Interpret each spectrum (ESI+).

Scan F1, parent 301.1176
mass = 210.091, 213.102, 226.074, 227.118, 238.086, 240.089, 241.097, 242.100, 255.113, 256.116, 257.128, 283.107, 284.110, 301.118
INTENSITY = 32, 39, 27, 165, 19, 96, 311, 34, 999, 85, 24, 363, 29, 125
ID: Likely formula C16H16N2O4 ([M+H]+, ion C16H17N2O4+). (p = 0.86). Observed at 3.6 min.
Possible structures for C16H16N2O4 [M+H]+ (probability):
- C=CC1=C(C)C(=CC2=C(C)C(=CCC(=O)O)C(=O)N2)NC1=O (in silico) 5%
- C=CC1=C(C)C(=O)NC1=CC1=C(C)C(=CCC(=O)O)C(=O)N1 (in silico) 5%
- something else 90%
Peaks:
- 301.118 C16H17N2O4+ (precursor)
- 283.107 C16H15N2O3+
- 255.113 C15H15N2O2+
- 241.097 C14H13N2O2+
- 227.118 C14H15N2O+

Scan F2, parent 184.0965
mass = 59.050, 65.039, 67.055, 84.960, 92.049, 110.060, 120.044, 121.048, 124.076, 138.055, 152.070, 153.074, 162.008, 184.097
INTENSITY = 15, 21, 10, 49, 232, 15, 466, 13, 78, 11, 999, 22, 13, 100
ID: Likely formula C9H13NO3 ([M+H]+, ion C9H14NO3+). (p = 0.89). Observed at 2.9 min.
Peaks:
- 184.097 C9H14NO3+ (precursor)
- 152.070 C8H10NO2+
- 124.076 C7H10NO+
- 120.044 C7H6NO+
- 92.049 C6H6N+

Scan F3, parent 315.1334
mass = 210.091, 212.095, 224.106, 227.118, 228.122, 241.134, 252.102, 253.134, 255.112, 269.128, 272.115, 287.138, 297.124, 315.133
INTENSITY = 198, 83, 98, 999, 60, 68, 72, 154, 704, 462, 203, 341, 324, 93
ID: Likely formula C17H18N2O4 ([M+H]+, ion C17H19N2O4+). Class: Tetrapyrroles and derivatives. (p = 0.94). Observed at 3.6 min.
Possible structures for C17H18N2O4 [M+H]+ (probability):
- C=CC1=C(C)C(=O)NC1=Cc1[nH]c(C=O)c(CCC(=O)O)c1C 18%
- C=CC1=C(C)C(=Cc2[nH]c(C=O)c(CCC(=O)O)c2C)NC1=O 9%
- something else 73%
Peaks:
- 315.133 C17H19N2O4+ (precursor)
- 297.124 C17H17N2O3+
- 287.138 C16H19N2O3+
- 272.115 C15H16N2O3+•
- 269.128 C16H17N2O2+
- 255.112 C15H15N2O2+
- 253.134 C16H17N2O+
- 252.102 C16H14NO2+
- 241.134 C15H17N2O+
- 227.118 C14H15N2O+
- 224.106 C15H14NO+
- 210.091 C14H12NO+

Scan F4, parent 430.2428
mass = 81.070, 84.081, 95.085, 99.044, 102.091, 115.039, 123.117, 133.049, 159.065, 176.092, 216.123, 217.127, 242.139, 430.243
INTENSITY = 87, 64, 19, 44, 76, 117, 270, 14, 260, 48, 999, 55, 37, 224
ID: Composition C21H36NO8+; not identified further. Class: Carboxylic acids and derivatives. (p = 0.99). Observed at 3.1 min.
Peaks:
- 430.243 C21H36NO8+ (precursor)
- 216.123 C10H18NO4+
- 176.092 C7H14NO4+
- 159.065 C7H11O4+
- 123.117 C9H15+
- 115.039 C5H7O3+
- 102.091 C5H12NO+
- 99.044 C5H7O2+
- 84.081 C5H10N+
- 81.070 C6H9+

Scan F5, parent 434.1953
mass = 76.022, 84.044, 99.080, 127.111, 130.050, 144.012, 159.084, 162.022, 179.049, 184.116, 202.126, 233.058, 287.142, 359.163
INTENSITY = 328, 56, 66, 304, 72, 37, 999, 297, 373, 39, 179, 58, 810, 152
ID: Likely formula C18H31N3O7S ([M+H]+, ion C18H32N3O7S+). Class: Carboxylic acids and derivatives. (p = 0.99). Observed at 3.3 min.
Possible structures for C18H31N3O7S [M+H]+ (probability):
- CCCCCC(=O)CCSCC(NC(=O)CCC(N)C(=O)O)C(=O)NCC(=O)O (in silico) 21%
- something else 79%
Peaks:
- 359.163 C16H27N2O5S+
- 287.142 C13H23N2O3S+
- 233.058 C8H13N2O4S+
- 202.126 C10H20NOS+
- 162.022 C5H8NO3S+
- 159.084 C8H15OS+
- 130.050 C5H8NO3+
- 127.111 C8H15O+
- 99.080 C6H11O+
- 84.044 C4H6NO+
- 76.022 C2H6NS+

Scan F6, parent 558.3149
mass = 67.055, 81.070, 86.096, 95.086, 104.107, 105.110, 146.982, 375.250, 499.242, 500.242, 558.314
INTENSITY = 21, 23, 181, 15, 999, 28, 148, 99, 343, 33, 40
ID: Likely formula C26H50NO8P ([M+Na]+, ion C26H50NNaO8P+). Class: Glycerophospholipids. (p = 0.98). Observed at 4.8 min.
Peaks:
- 558.314 C26H50NNaO8P+ (precursor)
- 499.242 C23H41NaO8P+
- 375.250 C21H36NaO4+
- 146.982 C2H5NaO4P+
- 104.107 C5H14NO+
- 86.096 C5H12N+

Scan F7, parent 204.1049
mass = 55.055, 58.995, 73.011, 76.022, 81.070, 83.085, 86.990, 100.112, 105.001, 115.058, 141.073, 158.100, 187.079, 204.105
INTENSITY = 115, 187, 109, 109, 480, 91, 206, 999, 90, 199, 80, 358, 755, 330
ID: Composition C9H18NO2S+; not identified further. (p = 1.00). Observed at 2.8 min.
Peaks:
- 204.105 C9H18NO2S+ (precursor)
- 187.079 C9H15O2S+
- 158.100 C8H16NS+
- 141.073 C8H13S+
- 115.058 C6H11S+
- 105.001 C3H5O2S+
- 100.112 C6H14N+
- 86.990 C3H3OS+
- 83.085 C6H11+
- 81.070 C6H9+
- 76.022 C2H6NS+
- 73.011 C3H5S+
- 58.995 C2H3S+
- 55.055 C4H7+

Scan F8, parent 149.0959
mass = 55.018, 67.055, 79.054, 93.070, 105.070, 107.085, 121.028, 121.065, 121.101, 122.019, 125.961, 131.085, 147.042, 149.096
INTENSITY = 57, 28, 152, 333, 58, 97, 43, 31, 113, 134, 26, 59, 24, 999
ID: Composition C10H13O+; not identified further. (p = 1.00). Observed at 4.1 min.
Possible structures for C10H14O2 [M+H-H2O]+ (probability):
- 4-cyclohexa-1,5-dien-1-ylbutanoic acid, O=C(O)CCCC1=CCCC=C1 4%
- something else 96%
Peaks:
- 149.096 C10H13O+ (precursor)
- 131.085 C10H11+
- 121.101 C9H13+
- 121.065 C8H9O+
- 107.085 C8H11+
- 105.070 C8H9+
- 93.070 C7H9+
- 79.054 C6H7+
- 67.055 C5H7+
- 55.018 C3H3O+

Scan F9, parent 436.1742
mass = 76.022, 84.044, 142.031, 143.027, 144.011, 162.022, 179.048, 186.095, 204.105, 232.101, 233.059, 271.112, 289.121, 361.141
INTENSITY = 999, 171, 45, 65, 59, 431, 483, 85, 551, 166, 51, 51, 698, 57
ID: Likely formula C17H29N3O8S ([M+H]+, ion C17H30N3O8S+). Class: Carboxylic acids and derivatives. (p = 0.95). Observed at 2.9 min.
Possible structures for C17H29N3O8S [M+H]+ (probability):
- CCCC(O)C(CC=O)SCC(NC(=O)CCC(N)C(=O)O)C(=O)NCC(=O)O 30%
- CCCCCC(O)C(=O)NC(CCC(=O)NC(CS)C(=O)NCC(=O)O)C(=O)O (in silico) 3%
- something else 67%
Peaks:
- 361.141 C15H25N2O6S+
- 289.121 C12H21N2O4S+
- 271.112 C12H19N2O3S+
- 232.101 C10H18NO3S+
- 204.105 C9H18NO2S+
- 186.095 C9H16NOS+
- 162.022 C5H8NO3S+
- 144.011 C5H6NO2S+
- 143.027 C5H7N2OS+
- 142.031 C6H8NOS+
- 84.044 C4H6NO+
- 76.022 C2H6NS+

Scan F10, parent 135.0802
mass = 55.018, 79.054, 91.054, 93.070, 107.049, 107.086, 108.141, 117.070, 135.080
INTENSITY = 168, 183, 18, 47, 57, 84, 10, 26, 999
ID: Composition C9H11O+; not identified further. (p = 1.00). Observed at 3.6 min.
Possible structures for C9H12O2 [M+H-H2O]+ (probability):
- 3a-hydroxy-5,6,7,7a-tetrahydro-4H-inden-1-one, O=C1C=CC2(O)CCCCC12 5%
- 7-hydroxy-3a,4,5,6,7,7a-hexahydroinden-1-one, O=C1C=CC2CCCC(O)C12 3%
- 3-(cyclohexen-1-yl)prop-2-enoic acid, O=C(O)C=CC1=CCCCC1 3%
- something else 89%
Peaks:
- 135.080 C9H11O+ (precursor)
- 117.070 C9H9+
- 107.086 C8H11+
- 107.049 C7H7O+
- 93.070 C7H9+
- 91.054 C7H7+
- 79.054 C6H7+
- 55.018 C3H3O+

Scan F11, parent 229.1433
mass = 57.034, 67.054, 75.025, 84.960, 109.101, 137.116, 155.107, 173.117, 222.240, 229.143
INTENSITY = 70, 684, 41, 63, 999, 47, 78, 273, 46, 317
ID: Likely formula C12H20O4 ([M+H]+, ion C12H21O4+). (p = 0.97). Observed at 4.2 min.
Peaks:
- 229.143 C12H21O4+ (precursor)
- 173.117 C9H17O3+
- 155.107 C9H15O2+
- 109.101 C8H13+
- 67.054 C5H7+
- 57.034 C3H5O+

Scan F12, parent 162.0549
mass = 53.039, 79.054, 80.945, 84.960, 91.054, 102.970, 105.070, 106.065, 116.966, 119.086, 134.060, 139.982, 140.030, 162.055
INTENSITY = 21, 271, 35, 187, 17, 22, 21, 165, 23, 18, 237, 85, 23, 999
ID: Composition C9H8NO2+; not identified further. (p = 1.00). Observed at 3.5 min.
Peaks:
- 162.055 C9H8NO2+ (precursor)
- 134.060 C8H8NO+
- 106.065 C7H8N+
- 91.054 C7H7+
- 79.054 C6H7+
- 53.039 C4H5+

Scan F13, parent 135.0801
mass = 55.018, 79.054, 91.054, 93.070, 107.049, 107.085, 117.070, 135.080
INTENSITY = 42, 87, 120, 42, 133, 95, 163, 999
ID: Composition C9H11O+; not identified further. (p = 1.00). Observed at 4.3 min.
Peaks:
- 135.080 C9H11O+ (precursor)
- 117.070 C9H9+
- 107.085 C8H11+
- 107.049 C7H7O+
- 93.070 C7H9+
- 91.054 C7H7+
- 79.054 C6H7+
- 55.018 C3H3O+

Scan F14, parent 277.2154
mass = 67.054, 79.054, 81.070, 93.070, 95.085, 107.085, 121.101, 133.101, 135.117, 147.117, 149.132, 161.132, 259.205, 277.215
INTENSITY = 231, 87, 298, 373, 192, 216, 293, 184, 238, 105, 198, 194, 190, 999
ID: Composition C18H29O2+; not identified further. (p = 1.00). Observed at 4.4 min.
Peaks:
- 277.215 C18H29O2+ (precursor)
- 259.205 C18H27O+
- 161.132 C12H17+
- 149.132 C11H17+
- 147.117 C11H15+
- 135.117 C10H15+
- 133.101 C10H13+
- 121.101 C9H13+
- 107.085 C8H11+
- 95.085 C7H11+
- 93.070 C7H9+
- 81.070 C6H9+
- 79.054 C6H7+
- 67.054 C5H7+

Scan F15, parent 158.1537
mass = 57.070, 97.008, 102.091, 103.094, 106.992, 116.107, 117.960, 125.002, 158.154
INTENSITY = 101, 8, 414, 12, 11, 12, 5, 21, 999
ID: Likely formula C9H19NO ([M+H]+, ion C9H20NO+). (p = 0.98). Observed at 4.6 min.
Peaks:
- 158.154 C9H20NO+ (precursor)
- 102.091 C5H12NO+
- 57.070 C4H9+

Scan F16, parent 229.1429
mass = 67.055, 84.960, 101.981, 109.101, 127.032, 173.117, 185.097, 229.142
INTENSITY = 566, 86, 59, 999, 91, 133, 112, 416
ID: Likely formula C12H20O4 ([M+H]+, ion C12H21O4+). (p = 0.94). Observed at 3.2 min.
Peaks:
- 229.142 C12H21O4+ (precursor)
- 173.117 C9H17O3+
- 109.101 C8H13+
- 67.055 C5H7+

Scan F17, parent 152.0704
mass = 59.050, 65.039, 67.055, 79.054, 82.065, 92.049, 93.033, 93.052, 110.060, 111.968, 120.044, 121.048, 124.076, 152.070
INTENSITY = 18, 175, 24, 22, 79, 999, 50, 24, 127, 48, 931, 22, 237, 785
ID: Composition C8H10NO2+; not identified further. (p = 1.00). Observed at 2.9 min.
Peaks:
- 152.070 C8H10NO2+ (precursor)
- 124.076 C7H10NO+
- 120.044 C7H6NO+
- 110.060 C6H8NO+
- 93.033 C6H5O+
- 92.049 C6H6N+
- 82.065 C5H8N+
- 65.039 C5H5+

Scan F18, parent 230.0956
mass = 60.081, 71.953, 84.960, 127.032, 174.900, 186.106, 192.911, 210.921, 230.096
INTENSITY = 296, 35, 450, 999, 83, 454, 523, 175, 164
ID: Composition C9H16N3O2S+; not identified further. (p = 1.00). Observed at 2.5 min.
Peaks:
- 230.096 C9H16N3O2S+ (precursor)
- 186.106 C8H16N3S+
- 127.032 C5H7N2S+
- 60.081 C3H10N+

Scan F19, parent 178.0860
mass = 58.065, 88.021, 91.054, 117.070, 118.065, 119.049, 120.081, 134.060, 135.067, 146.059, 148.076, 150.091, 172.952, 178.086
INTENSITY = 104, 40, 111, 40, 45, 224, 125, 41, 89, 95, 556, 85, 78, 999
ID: Composition C10H12NO2+; not identified further. (p = 0.94). Observed at 4.3 min.
Peaks:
- 178.086 C10H12NO2+ (precursor)
- 150.091 C9H12NO+
- 148.076 C9H10NO+
- 146.059 C9H8NO+
- 135.067 C8H9NO+•
- 134.060 C8H8NO+
- 120.081 C8H10N+
- 119.049 C8H7O+
- 118.065 C8H8N+
- 117.070 C9H9+
- 91.054 C7H7+
- 58.065 C3H8N+

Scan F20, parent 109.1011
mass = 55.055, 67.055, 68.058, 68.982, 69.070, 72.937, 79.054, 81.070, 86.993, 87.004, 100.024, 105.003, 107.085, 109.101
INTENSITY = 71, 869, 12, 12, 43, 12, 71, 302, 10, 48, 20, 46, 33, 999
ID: Composition C8H13+; not identified further. (p = 1.00). Observed at 2.7 min.
Peaks:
- 109.101 C8H13+ (precursor)
- 81.070 C6H9+
- 79.054 C6H7+
- 69.070 C5H9+
- 67.055 C5H7+
- 55.055 C4H7+

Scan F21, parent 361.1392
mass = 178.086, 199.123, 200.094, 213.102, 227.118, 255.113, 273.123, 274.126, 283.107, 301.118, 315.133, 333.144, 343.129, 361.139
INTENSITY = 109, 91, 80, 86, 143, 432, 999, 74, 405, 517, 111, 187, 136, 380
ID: Likely formula C18H20N2O6 ([M+H]+, ion C18H21N2O6+). (p = 0.97). Observed at 3.3 min.
Possible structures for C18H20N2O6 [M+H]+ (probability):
- CC1=C(CCC(=O)O)C(=Cc2[nH]c(C=O)c(C)c2CCC(=O)O)NC1=O (in silico) 9%
- Cc1c(-c2[nH]c(C=O)c(CCC(=O)O)c2C)[nH]c(C=O)c1CCC(=O)O (in silico) 3%
- Cc1c(C=O)[nH]c(-c2[nH]c(C=O)c(C)c2CCC(=O)O)c1CCC(=O)O (in silico) 3%
- something else 85%
Peaks:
- 361.139 C18H21N2O6+ (precursor)
- 343.129 C18H19N2O5+
- 333.144 C17H21N2O5+
- 315.133 C17H19N2O4+
- 301.118 C16H17N2O4+
- 283.107 C16H15N2O3+
- 273.123 C15H17N2O3+
- 255.113 C15H15N2O2+
- 227.118 C14H15N2O+
- 213.102 C13H13N2O+
- 199.123 C13H15N2+
- 178.086 C10H12NO2+

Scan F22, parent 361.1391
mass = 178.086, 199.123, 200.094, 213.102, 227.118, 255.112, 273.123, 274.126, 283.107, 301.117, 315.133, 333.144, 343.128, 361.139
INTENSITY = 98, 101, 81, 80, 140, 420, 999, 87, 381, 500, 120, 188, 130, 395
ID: Likely formula C18H20N2O6 ([M+H]+, ion C18H21N2O6+). (p = 0.97). Observed at 2.8 min.
Possible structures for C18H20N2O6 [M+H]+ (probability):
- CC1=C(CCC(=O)O)C(=Cc2[nH]c(C=O)c(C)c2CCC(=O)O)NC1=O (in silico) 9%
- Cc1c(-c2[nH]c(C=O)c(CCC(=O)O)c2C)[nH]c(C=O)c1CCC(=O)O (in silico) 3%
- Cc1c(C=O)[nH]c(-c2[nH]c(C=O)c(C)c2CCC(=O)O)c1CCC(=O)O (in silico) 3%
- something else 85%
Peaks:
- 361.139 C18H21N2O6+ (precursor)
- 343.128 C18H19N2O5+
- 333.144 C17H21N2O5+
- 315.133 C17H19N2O4+
- 301.117 C16H17N2O4+
- 283.107 C16H15N2O3+
- 273.123 C15H17N2O3+
- 255.112 C15H15N2O2+
- 227.118 C14H15N2O+
- 213.102 C13H13N2O+
- 199.123 C13H15N2+
- 178.086 C10H12NO2+

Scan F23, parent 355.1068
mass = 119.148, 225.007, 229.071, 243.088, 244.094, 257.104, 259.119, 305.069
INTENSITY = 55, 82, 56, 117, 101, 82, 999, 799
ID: Likely formula C14H18N4O5S ([M+H]+, ion C14H19N4O5S+). (p = 0.94). Observed at 4.1 min.
Peaks:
- 305.069 C13H13N4O3S+
- 259.119 C13H15N4O2+
- 244.094 C12H12N4O2+•
- 243.088 C12H11N4O2+
- 225.007 C7H5N4O3S+

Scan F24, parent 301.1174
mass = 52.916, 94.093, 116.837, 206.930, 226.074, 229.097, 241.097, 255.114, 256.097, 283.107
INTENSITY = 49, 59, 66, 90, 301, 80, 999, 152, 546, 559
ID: Likely formula C16H16N2O4 ([M+H]+, ion C16H17N2O4+). (p = 0.87). Observed at 3.1 min.
Possible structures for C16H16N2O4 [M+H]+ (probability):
- C=CC1=C(C)C(=CC2=NC(=O)C(CCC(=O)O)=C2C)NC1=O 15%
- something else 85%
Peaks:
- 283.107 C16H15N2O3+
- 256.097 C15H14NO3+
- 241.097 C14H13N2O2+
- 229.097 C13H13N2O2+
- 226.074 C13H10N2O2+•

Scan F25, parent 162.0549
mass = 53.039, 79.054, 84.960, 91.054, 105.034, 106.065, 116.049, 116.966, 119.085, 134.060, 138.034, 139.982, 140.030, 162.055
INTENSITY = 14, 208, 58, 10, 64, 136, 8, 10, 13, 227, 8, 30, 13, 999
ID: Composition C9H8NO2+; not identified further. (p = 1.00). Observed at 4.2 min.
Peaks:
- 162.055 C9H8NO2+ (precursor)
- 134.060 C8H8NO+
- 106.065 C7H8N+
- 105.034 C7H5O+
- 91.054 C7H7+
- 79.054 C6H7+
- 53.039 C4H5+

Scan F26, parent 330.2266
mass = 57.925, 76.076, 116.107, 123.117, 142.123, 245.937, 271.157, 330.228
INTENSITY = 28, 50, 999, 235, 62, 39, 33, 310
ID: Likely formula C17H31NO5 ([M+H]+, ion C17H32NO5+). Class: Fatty Acyls. (p = 0.95). Observed at 2.6 min.
Possible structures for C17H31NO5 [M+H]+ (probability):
- COCCN1C(C)(C)CC(OC(=O)CCCC(=O)O)CC1(C)C (in silico) 9%
- COCCN1C(C)(C)CC(OC(=O)CCC(=O)OC)CC1(C)C (in silico) 6%
- something else 85%
Peaks:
- 330.228 C17H32NO5+ (precursor)
- 142.123 C8H16NO+
- 123.117 C9H15+
- 116.107 C6H14NO+
- 76.076 C3H10NO+

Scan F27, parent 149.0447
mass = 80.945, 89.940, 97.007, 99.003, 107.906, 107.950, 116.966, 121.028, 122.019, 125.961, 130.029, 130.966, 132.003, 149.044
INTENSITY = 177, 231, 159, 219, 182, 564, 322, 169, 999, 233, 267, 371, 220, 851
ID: No confident match or formula. Observed at 2.9 min.

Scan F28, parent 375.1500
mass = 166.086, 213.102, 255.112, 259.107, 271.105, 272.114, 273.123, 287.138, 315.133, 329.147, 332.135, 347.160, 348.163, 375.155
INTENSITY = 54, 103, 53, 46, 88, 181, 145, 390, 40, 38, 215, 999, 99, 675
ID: No confident match or formula. Observed at 4.6 min.

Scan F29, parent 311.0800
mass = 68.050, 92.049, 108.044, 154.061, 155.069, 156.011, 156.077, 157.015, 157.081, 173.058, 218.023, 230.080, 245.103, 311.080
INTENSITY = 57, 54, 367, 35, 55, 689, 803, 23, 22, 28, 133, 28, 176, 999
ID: Neutral formula C12H14N4O4S ([M+H]+); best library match Sulfadimethoxine, SMILES n1c(OC)cc(NS(=O)(=O)c2ccc(N)cc2)nc1OC. Could also be Sulfadoxine (COc1ncnc(NS(=O)(=O)c2ccc(N)cc2)c1OC). Belongs to Benzene and substituted derivatives. Observed at 3.6 min.
Peaks:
- 311.080 C12H15N4O4S+ (precursor)
- 245.103 C12H13N4O2+
- 218.023 C6H8N3O4S+
- 156.077 C6H10N3O2+
- 156.011 C6H6NO2S+
- 154.061 C6H8N3O2+
- 108.044 C6H6NO+
- 92.049 C6H6N+

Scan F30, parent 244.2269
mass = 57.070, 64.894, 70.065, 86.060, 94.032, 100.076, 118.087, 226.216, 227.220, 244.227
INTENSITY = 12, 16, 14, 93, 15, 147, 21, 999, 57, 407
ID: Likely formula C14H29NO2 ([M+H]+, ion C14H30NO2+). (p = 0.95). Observed at 4.4 min.
Peaks:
- 244.227 C14H30NO2+ (precursor)
- 226.216 C14H28NO+
- 100.076 C5H10NO+
- 86.060 C4H8NO+

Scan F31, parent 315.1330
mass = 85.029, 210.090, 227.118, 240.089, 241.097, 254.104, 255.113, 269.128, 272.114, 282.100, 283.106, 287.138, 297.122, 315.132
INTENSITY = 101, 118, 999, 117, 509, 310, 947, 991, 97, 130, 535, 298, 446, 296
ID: Likely formula C17H18N2O4 ([M+H]+, ion C17H19N2O4+). (p = 0.90). Observed at 4.2 min.
Possible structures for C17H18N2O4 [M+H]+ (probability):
- C=CC1=C(C)C(=O)NC1=Cc1[nH]c(C=O)c(CCC(=O)O)c1C 18%
- C=CC1=C(C)C(=Cc2[nH]c(C=O)c(CCC(=O)O)c2C)NC1=O 9%
- something else 73%
Peaks:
- 315.132 C17H19N2O4+ (precursor)
- 297.122 C17H17N2O3+
- 287.138 C16H19N2O3+
- 283.106 C16H15N2O3+
- 282.100 C16H14N2O3+•
- 269.128 C16H17N2O2+
- 255.113 C15H15N2O2+
- 254.104 C15H14N2O2+•
- 241.097 C14H13N2O2+
- 240.089 C14H12N2O2+•
- 227.118 C14H15N2O+
- 85.029 C4H5O2+

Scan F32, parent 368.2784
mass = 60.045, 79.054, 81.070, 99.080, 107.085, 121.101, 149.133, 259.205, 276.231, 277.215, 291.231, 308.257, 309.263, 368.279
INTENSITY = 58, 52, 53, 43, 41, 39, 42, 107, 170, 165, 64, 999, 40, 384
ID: Composition C21H38NO4+; not identified further. (p = 1.00). Observed at 4.8 min.
Peaks:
- 368.279 C21H38NO4+ (precursor)
- 308.257 C19H34NO2+
- 291.231 C19H31O2+
- 276.231 C18H30NO+
- 259.205 C18H27O+
- 149.133 C11H17+
- 107.085 C8H11+
- 99.080 C6H11O+
- 81.070 C6H9+
- 79.054 C6H7+
- 60.045 C2H6NO+

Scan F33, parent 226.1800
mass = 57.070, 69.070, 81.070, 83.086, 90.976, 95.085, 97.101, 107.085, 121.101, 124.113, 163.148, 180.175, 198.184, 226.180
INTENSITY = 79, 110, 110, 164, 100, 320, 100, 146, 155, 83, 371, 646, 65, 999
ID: Composition C13H24NO2+; not identified further. (p = 1.00). Observed at 4.3 min.
Peaks:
- 226.180 C13H24NO2+ (precursor)
- 198.184 C12H24NO+
- 180.175 C12H22N+
- 163.148 C12H19+
- 124.113 C8H14N+
- 121.101 C9H13+
- 107.085 C8H11+
- 97.101 C7H13+
- 95.085 C7H11+
- 83.086 C6H11+
- 81.070 C6H9+
- 69.070 C5H9+
- 57.070 C4H9+

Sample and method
Species: Mus musculus
Acquired on: Q Exactive
Preparation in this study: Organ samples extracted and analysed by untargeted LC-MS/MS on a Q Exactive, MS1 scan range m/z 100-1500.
Material: blood
Sex: female
Study: ABX 3D Mouse Plates 22-28
Keywords: 3DMouse
